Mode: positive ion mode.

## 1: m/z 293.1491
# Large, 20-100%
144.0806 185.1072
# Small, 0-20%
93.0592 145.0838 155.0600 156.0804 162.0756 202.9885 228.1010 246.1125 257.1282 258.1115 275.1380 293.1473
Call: Likely formula C15H20N2O4 ([M+H]+, ion C15H21N2O4+). Confidence 0.81. Retention time: 101 s.
Assigned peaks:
  144.0806 = C10H10N+
  156.0804 = C11H10N+
  185.1072 = C12H13N2+
  246.1125 = C14H16NO3+
  258.1115 = C15H16NO3+
  275.1380 = C15H19N2O3+
  293.1473 = C15H21N2O4+ precursor
Chance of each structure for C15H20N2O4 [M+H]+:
  2-[2-(1H-indol-3-yl)ethylamino]oxane-3,4,5-triol, OC1COC(NCCc2c[nH]c3ccccc23)C(O)C1O, p=8%
  OCC(O)C(O)C(O)C1NCCc2c1[nH]c1ccccc21 (in silico), p=8%
  other, p=84%

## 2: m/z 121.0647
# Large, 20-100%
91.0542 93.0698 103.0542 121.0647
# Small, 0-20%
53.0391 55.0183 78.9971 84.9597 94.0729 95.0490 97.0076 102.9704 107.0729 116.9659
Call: Ion formula C8H9O+; adduct and structure open. Confidence 1.00. Retention time: 100 s.
Assigned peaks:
  53.0391 = C4H5+
  91.0542 = C7H7+
  93.0698 = C7H9+
  95.0490 = C6H7O+
  103.0542 = C8H7+
  121.0647 = C8H9O+ precursor

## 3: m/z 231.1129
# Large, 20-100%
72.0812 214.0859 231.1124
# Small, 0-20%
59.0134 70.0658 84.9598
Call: Ion formula C13H15N2O2+; adduct and structure open. Confidence 0.92. Retention time: 128 s.
Assigned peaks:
  59.0134 = C2H3O2+
  70.0658 = C4H8N+
  72.0812 = C4H10N+
  214.0859 = C13H12NO2+
  231.1124 = C13H15N2O2+ precursor

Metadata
Species: Rattus
Instrument: Q Exactive
Preparation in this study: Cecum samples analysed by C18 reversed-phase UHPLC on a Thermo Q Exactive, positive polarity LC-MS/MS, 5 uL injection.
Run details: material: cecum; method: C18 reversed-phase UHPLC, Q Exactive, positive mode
Study: SEED - Rat Cecum
